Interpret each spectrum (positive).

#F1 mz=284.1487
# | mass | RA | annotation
1 | 151.0755 | 100 | C9H11O2+
2 | 284.1490 | 49 | C14H22NO5+ (precursor)
3 | 119.0493 | 19 | C8H7O+
4 | 91.0543 | 16 | C7H7+
5 | 95.0492 | 5 | C6H7O+
6 | 134.0811 | 4 | 
7 | 137.0597 | 3 | 
8 | 266.0117 | 2 | 
9 | 180.1016 | 2 | 
10 | 266.1375 | 2 | 
11 | 186.0457 | 2 | 
12 | 120.9660 | 2 | 
13 | 136.0519 | 2 | 
Ion formula C14H22NO5+; adduct and structure open. Class: Phenols. Estimated probability 0.97. Eluted at 285 s.

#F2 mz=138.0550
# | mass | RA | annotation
1 | 96.0444 | 100 | C5H6NO+
2 | 138.0550 | 71 | C7H8NO2+ (precursor)
3 | 82.0653 | 11 | C5H8N+
4 | 110.0602 | 11 | C6H8NO+
5 | 114.9710 | 10 | 
6 | 128.9508 | 9 | 
7 | 97.0285 | 7 | C5H5O2+
8 | 94.0652 | 3 | 
9 | 120.0445 | 3 | 
10 | 115.9703 | 2 | 
11 | 88.9685 | 2 | 
12 | 108.0442 | 1 | 
13 | 116.9721 | 1 | 
14 | 121.0648 | 1 | 
15 | 95.0492 | 1 | 
16 | 78.9500 | 1 | 
Ion formula C7H8NO2+; adduct and structure open. Possibly formed in the source. Estimated probability 0.99. Eluted at 288 s.

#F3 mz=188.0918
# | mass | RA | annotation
1 | 188.0919 | 100 | C8H14NO4+ (precursor)
2 | 98.0601 | 75 | C5H8NO+
3 | 142.0864 | 16 | C7H12NO2+
4 | 95.0492 | 5 | 
5 | 83.0493 | 4 | 
6 | 170.0813 | 3 | C8H12NO3+
7 | 152.0707 | 3 | 
8 | 84.0444 | 2 | C4H6NO+
9 | 111.0443 | 2 | C6H7O2+
10 | 124.0758 | 2 | C7H10NO+
11 | 114.0915 | 2 | C6H12NO+
12 | 142.0502 | 2 | 
13 | 128.0706 | 1 | C6H10NO2+
14 | 87.0440 | 1 | 
15 | 85.0651 | 1 | 
16 | 96.0807 | 1 | C6H10N+
17 | 114.0549 | 1 | C5H8NO2+
18 | 70.0655 | 1 | C4H8N+
19 | 128.0791 | 1 | 
20 | 100.0758 | 1 | 
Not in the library, but it fragments like Aminoadipate (NC(CCCC(=O)O)C(=O)O) offset by +26.0157 = +C2H2. 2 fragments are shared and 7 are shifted. That gives C8H13NO4 ([M+H]+). Treat the relationship as a lead only. Eluted at 288 s.

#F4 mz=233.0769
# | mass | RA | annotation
1 | 130.0500 | 100 | C5H8NO3+
2 | 84.0446 | 96 | C4H6NO+
3 | 198.0397 | 46 | C8H8NO5+
4 | 194.9407 | 17 | 
5 | 212.9513 | 12 | 
6 | 111.0054 | 11 | 
7 | 145.0294 | 10 | 
8 | 104.0342 | 10 | C3H6NO3+
9 | 184.9564 | 7 | 
10 | 152.0346 | 6 | C7H6NO3+
11 | 160.9882 | 6 | 
12 | 170.0447 | 6 | C7H8NO4+
13 | 166.9463 | 5 | 
14 | 176.9449 | 5 | 
15 | 188.0549 | 4 | C7H10NO5+
16 | 216.0511 | 3 | 
17 | 187.0178 | 3 | 
18 | 187.0718 | 3 | 
19 | 215.0671 | 2 | 
20 | 102.0549 | 1 | 
21 | 74.0602 | 1 | 
Ion C8H13N2O6+, likely [M+H]+ of C8H12N2O6; structure open. Class: Carboxylic acids and derivatives. Estimated probability 0.99. Eluted at 289 s.
Structure candidates for C8H12N2O6 [M+H]+, most likely first: 5-amino-2-[(2-carboxyacetyl)amino]-5-oxopentanoic acid, NC(=O)CCC(NC(=O)CC(=O)O)C(=O)O (in silico): 0.19; not listed: 0.81

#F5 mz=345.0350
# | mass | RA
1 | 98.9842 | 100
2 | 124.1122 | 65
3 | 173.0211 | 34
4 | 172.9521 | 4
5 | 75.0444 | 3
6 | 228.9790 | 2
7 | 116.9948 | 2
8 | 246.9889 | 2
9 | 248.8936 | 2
Unknown. Eluted at 291 s.

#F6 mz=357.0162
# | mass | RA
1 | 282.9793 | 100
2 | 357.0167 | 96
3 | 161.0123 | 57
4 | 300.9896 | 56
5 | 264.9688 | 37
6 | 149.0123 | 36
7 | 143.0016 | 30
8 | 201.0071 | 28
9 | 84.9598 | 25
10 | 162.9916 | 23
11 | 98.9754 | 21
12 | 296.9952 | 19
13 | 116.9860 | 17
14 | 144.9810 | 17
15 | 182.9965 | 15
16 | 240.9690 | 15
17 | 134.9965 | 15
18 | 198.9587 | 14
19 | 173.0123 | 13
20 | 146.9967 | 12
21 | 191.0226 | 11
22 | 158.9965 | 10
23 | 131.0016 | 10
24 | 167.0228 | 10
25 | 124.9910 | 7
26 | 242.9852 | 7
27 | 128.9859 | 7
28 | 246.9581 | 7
Unknown. Eluted at 303 s.

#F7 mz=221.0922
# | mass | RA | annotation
1 | 175.0867 | 100 | C10H11N2O+
2 | 158.0602 | 61 | C10H8NO+
3 | 130.0652 | 34 | C9H8N+
4 | 221.0927 | 19 | C11H13N2O3+ (precursor)
5 | 132.0444 | 19 | C8H6NO+
6 | 157.0761 | 15 | C10H9N2+
7 | 204.0658 | 4 | 
8 | 94.0646 | 2 | 
9 | 176.0708 | 2 | 
Ion C11H13N2O3+, likely [M+H]+ of C11H12N2O3; structure open. Estimated probability 0.97. Eluted at 311 s.
Structure candidates for C11H12N2O3 [M+H]+, most likely first: Oxindolylalanine, NC(CC1C(=O)Nc2ccccc21)C(=O)O: 0.59; O=C(O)C1CC2c3ccccc3NOC2N1: 0.04; 2-(3-amino-2-oxo-3,4-dihydro-1H-quinolin-4-yl)acetic acid, NC1C(=O)Nc2ccccc2C1CC(=O)O: 0.04; O=C(O)C1CC2(O)c3ccccc3NC2N1: 0.03; not listed: 0.30

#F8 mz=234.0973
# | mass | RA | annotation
1 | 86.0602 | 100 | C4H8NO+
2 | 85.0285 | 24 | C4H5O2+
3 | 104.0707 | 10 | C4H10NO2+
4 | 87.0441 | 8 | C4H7O2+
5 | 188.0919 | 7 | C8H14NO4+
6 | 234.0958 | 6 | C9H16NO6+ (precursor)
7 | 170.0815 | 4 | 
8 | 198.0764 | 3 | 
9 | 124.0759 | 3 | 
10 | 131.0337 | 2 | 
11 | 152.0707 | 2 | 
12 | 216.1243 | 1 | 
13 | 210.9483 | 1 | 
14 | 172.9522 | 1 | 
Ion C9H16NO6+, likely [M+H]+ of C9H15NO6; structure open. Class: Carboxylic acids and derivatives. Estimated probability 0.99. Eluted at 316 s.
Structure candidates for C9H15NO6 [M+H]+, most likely first: O=C(O)CCCNC(=O)CCC(O)C(=O)O (in silico): 0.14; O=C(O)CCCNC(=O)C(O)CCC(=O)O (in silico): 0.03; not listed: 0.83

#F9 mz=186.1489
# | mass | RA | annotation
1 | 127.0754 | 100 | C7H11O2+
2 | 83.0493 | 12 | C5H7O+
3 | 186.1490 | 5 | C10H20NO2+ (precursor)
4 | 114.0550 | 5 | C5H8NO2+
5 | 172.9523 | 4 | 
6 | 126.0550 | 3 | 
7 | 85.0285 | 3 | 
8 | 168.9572 | 2 | 
9 | 144.0655 | 2 | 
10 | 138.0549 | 2 | 
11 | 84.0445 | 2 | 
12 | 154.9417 | 1 | 
Ion C10H20NO2+, likely [M]+ of C10H20NO2; structure open. Class: Organonitrogen compounds. Estimated probability 0.95. Eluted at 316 s.
Structure candidates for C10H20NO2 [M]+, most likely first: Senecioylcholine, CC(C)=CC(=O)OCC[N+](C)(C)C: 0.07; trimethyl-[2-(2-methylbut-2-enoyloxy)ethyl]azanium, CC=C(C)C(=O)OCC[N+](C)(C)C: 0.06; not listed: 0.87

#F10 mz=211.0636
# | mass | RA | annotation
1 | 120.9954 | 100 | C3H5O3S+
2 | 193.0529 | 86 | C7H13O4S+
3 | 211.0632 | 31 | C7H15O5S+ (precursor)
4 | 105.0369 | 23 | C4H9OS+
5 | 147.0475 | 21 | C6H11O2S+
6 | 93.0006 | 17 | C2H5O2S+
7 | 87.0264 | 16 | C4H7S+
8 | 188.9248 | 14 | 
9 | 89.0234 | 11 | C3H5O3+
10 | 73.0287 | 10 | C3H5O2+
11 | 186.9683 | 9 | 
12 | 205.9245 | 8 | 
13 | 187.9154 | 8 | 
14 | 74.9901 | 7 | C2H3OS+
15 | 102.9850 | 7 | C3H3O2S+
16 | 175.0427 | 5 | C7H11O3S+
17 | 121.0320 | 5 | C4H9O2S+
18 | 172.9523 | 5 | 
19 | 180.9375 | 5 | 
20 | 70.0654 | 4 | 
21 | 204.9786 | 4 | 
22 | 139.0058 | 4 | 
23 | 183.0651 | 4 | 
24 | 176.9258 | 3 | 
25 | 148.9769 | 3 | 
26 | 170.9139 | 2 | 
27 | 200.9445 | 2 | 
28 | 196.9324 | 1 | 
Ion C7H15O5S+, likely [M+H]+ of C7H14O5S; structure open. Estimated probability 0.90. Eluted at 317 s.

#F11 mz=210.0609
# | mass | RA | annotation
1 | 129.0183 | 100 | C5H5O4+
2 | 157.0132 | 40 | C6H5O5+
3 | 147.0290 | 31 | C5H7O5+
4 | 139.0028 | 25 | 
5 | 186.9687 | 19 | 
6 | 136.0396 | 9 | 
7 | 111.0079 | 9 | C5H3O3+
8 | 204.9416 | 9 | 
9 | 192.1020 | 5 | 
10 | 175.0240 | 4 | C6H7O6+
11 | 204.9781 | 4 | 
12 | 168.9569 | 3 | 
13 | 191.9968 | 3 | 
14 | 164.0705 | 2 | 
15 | 107.9532 | 2 | 
16 | 72.0447 | 2 | 
17 | 102.9483 | 2 | 
[M+NH4]+ of C6H8O7: Citric acid, O=C(O)CC(O)(CC(=O)O)C(=O)O. Class: Carboxylic acids and derivatives. Estimated probability 0.91. Eluted at 322 s.
Structure candidates for C6H8O7 [M+NH4]+, most likely first: Citric acid, O=C(O)CC(O)(CC(=O)O)C(=O)O: 0.91; not listed: 0.09

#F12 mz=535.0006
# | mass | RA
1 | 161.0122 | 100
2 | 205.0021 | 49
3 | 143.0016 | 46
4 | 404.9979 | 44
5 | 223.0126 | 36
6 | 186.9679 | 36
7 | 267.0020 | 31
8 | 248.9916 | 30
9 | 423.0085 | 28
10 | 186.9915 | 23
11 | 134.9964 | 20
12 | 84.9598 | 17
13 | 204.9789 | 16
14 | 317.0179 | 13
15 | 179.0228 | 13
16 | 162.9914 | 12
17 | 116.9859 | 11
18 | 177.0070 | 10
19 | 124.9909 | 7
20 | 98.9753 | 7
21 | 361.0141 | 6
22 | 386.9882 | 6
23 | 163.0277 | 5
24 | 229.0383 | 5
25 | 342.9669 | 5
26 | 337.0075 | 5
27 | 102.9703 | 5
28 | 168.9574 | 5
No annotation. Eluted at 323 s.

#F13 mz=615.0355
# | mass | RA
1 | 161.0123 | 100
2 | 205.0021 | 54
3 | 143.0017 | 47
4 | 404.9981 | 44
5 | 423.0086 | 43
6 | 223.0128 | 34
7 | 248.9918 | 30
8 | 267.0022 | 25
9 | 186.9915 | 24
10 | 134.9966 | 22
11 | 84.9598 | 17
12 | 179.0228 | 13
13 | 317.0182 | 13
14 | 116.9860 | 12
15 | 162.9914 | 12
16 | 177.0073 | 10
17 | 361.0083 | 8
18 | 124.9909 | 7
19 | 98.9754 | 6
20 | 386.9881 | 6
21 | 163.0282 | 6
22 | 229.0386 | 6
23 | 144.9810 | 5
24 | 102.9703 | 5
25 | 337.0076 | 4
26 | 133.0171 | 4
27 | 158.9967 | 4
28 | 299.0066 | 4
No confident match or formula. Eluted at 324 s.

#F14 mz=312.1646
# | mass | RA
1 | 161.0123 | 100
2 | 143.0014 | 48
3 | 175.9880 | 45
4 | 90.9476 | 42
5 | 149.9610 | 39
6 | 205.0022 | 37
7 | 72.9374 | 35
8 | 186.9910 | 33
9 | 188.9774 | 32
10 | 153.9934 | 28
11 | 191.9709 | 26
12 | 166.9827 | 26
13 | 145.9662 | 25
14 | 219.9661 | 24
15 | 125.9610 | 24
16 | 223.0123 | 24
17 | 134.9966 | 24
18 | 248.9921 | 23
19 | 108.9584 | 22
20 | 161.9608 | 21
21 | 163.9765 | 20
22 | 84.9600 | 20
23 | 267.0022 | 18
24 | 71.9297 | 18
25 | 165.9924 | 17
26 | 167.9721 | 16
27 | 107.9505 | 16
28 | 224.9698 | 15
Not annotated. Eluted at 327 s.

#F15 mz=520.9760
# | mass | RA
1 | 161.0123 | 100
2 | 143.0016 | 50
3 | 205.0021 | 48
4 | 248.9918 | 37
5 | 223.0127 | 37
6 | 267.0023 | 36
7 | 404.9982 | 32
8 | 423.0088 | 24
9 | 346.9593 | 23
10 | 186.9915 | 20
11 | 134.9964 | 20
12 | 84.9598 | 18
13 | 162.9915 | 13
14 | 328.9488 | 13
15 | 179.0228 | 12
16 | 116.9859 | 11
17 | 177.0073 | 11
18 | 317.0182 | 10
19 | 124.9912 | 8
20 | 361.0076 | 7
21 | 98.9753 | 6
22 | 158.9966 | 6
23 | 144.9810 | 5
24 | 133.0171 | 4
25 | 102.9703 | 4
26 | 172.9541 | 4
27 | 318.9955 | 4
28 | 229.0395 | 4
Unassigned. Eluted at 328 s.

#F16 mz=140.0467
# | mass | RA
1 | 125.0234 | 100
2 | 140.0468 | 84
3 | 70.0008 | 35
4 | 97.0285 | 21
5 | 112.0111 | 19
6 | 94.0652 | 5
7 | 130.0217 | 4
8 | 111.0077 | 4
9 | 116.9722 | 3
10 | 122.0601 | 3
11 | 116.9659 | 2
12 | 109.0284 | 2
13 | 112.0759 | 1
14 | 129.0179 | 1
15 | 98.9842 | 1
Ion formula C3H11NO3P+; adduct and structure open. Estimated probability 1.00. Eluted at 331 s.

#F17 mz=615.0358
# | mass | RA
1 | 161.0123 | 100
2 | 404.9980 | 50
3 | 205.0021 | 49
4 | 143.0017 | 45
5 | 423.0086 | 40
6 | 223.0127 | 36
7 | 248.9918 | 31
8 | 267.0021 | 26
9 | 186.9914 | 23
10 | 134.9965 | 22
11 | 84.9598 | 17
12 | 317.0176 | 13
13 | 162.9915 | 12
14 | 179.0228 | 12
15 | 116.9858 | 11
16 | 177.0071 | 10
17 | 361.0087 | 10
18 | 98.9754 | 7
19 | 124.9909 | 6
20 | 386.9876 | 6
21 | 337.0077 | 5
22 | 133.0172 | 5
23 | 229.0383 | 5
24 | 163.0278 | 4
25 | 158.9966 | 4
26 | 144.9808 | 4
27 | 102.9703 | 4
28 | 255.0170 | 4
Unassigned. Eluted at 333 s.

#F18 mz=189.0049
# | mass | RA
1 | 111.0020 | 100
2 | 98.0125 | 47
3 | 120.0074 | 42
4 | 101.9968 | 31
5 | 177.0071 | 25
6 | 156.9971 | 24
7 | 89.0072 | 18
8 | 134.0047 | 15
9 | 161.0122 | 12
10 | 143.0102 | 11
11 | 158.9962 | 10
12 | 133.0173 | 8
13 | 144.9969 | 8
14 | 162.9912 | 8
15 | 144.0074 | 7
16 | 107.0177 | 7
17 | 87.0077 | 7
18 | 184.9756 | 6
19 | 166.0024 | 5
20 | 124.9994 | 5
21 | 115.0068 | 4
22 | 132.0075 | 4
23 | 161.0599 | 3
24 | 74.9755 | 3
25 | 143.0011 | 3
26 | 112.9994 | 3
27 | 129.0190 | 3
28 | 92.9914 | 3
No confident match or formula. Eluted at 335 s.

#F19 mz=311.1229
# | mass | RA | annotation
1 | 91.0543 | 100 | C7H7+
2 | 84.0445 | 77 | C4H6NO+
3 | 182.0813 | 36 | C9H12NO3+
4 | 130.0499 | 34 | C5H8NO3+
5 | 119.0492 | 16 | C8H7O+
6 | 293.1126 | 11 | C14H17N2O5+
7 | 311.1234 | 11 | C14H19N2O6+ (precursor)
8 | 294.0965 | 11 | C14H16NO6+
9 | 248.0916 | 7 | C13H14NO4+
10 | 165.0546 | 6 | C9H9O3+
11 | 106.0651 | 4 | C7H8N+
12 | 83.0604 | 3 | 
13 | 147.0441 | 3 | 
14 | 118.0648 | 3 | 
15 | 102.0549 | 3 | 
16 | 129.0657 | 2 | 
17 | 103.0543 | 2 | 
18 | 120.0806 | 2 | 
19 | 164.0705 | 2 | 
20 | 85.0286 | 2 | 
Ion C14H19N2O6+, likely [M+H]+ of C14H18N2O6; structure open. Estimated probability 0.99. Eluted at 335 s.

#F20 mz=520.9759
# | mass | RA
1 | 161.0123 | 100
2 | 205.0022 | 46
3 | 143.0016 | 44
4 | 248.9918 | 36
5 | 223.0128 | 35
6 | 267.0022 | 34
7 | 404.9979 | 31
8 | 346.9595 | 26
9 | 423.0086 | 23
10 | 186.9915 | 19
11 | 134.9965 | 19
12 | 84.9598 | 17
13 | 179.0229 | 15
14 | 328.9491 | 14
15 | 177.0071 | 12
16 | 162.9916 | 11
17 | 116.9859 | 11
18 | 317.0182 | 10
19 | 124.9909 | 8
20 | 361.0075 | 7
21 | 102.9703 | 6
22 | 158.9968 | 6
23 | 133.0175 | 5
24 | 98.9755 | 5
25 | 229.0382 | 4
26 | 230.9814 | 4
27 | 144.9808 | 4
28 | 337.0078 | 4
Not annotated. Eluted at 336 s.

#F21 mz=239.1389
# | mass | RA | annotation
1 | 151.0391 | 100 | C8H7O3+
2 | 222.1127 | 28 | C12H16NO3+
3 | 239.1391 | 17 | C12H19N2O3+ (precursor)
4 | 72.0811 | 11 | C4H10N+
5 | 89.1074 | 4 | 
6 | 141.0543 | 2 | 
7 | 166.9826 | 1 | 
Ion C12H19N2O3+, likely [M+H]+ of C12H18N2O3; structure open. Estimated probability 1.00. Eluted at 339 s.
Structure candidates for C12H18N2O3 [M+H]+, most likely first: COc1cc(C(=O)NCCCCN)ccc1O (in silico): 0.21; not listed: 0.79

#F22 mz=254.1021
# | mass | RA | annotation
1 | 254.1022 | 100 | C12H16NO5+ (precursor)
2 | 223.0603 | 28 | C11H11O5+
3 | 177.0547 | 13 | C10H9O3+
4 | 152.0707 | 12 | C8H10NO2+
5 | 129.0182 | 12 | C5H5O4+
6 | 194.0812 | 12 | C10H12NO3+
7 | 95.0492 | 11 | C6H7O+
8 | 84.0809 | 11 | C5H10N+
9 | 163.0392 | 7 | C9H7O3+
10 | 192.1018 | 6 | C11H14NO2+
11 | 195.0652 | 5 | C10H11O4+
12 | 151.0755 | 4 | C9H11O2+
13 | 121.0285 | 4 | C7H5O2+
14 | 124.0758 | 4 | C7H10NO+
15 | 179.0702 | 3 | C10H11O3+
16 | 236.0919 | 3 | C12H14NO4+
17 | 149.0597 | 3 | C9H9O2+
18 | 135.0441 | 2 | C8H7O2+
19 | 153.0547 | 2 | C8H9O3+
20 | 133.0656 | 1 | C9H9O+
21 | 107.0492 | 1 | C7H7O+
22 | 93.0337 | 1 | C6H5O+
23 | 188.0554 | 1 | C7H10NO5+
24 | 126.0914 | 1 | C7H12NO+
25 | 137.0597 | 1 | 
26 | 139.0388 | 1 | 
27 | 181.0495 | 1 | 
28 | 210.1124 | 1 | 
Ion C12H16NO5+, likely [M+H]+ of C12H15NO5; structure open. Estimated probability 0.93. Eluted at 344 s.

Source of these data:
Organism: Solanum lycopersicum
Instrument: Q Exactive
Study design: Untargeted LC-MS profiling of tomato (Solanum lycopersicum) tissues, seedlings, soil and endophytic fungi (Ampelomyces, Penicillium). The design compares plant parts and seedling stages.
Run details: method: Scherzo column, positive ESI, Q Exactive; material: Roots; extract: methanol-water (1:1)
Study: Tomato Endophyte Positive Mode
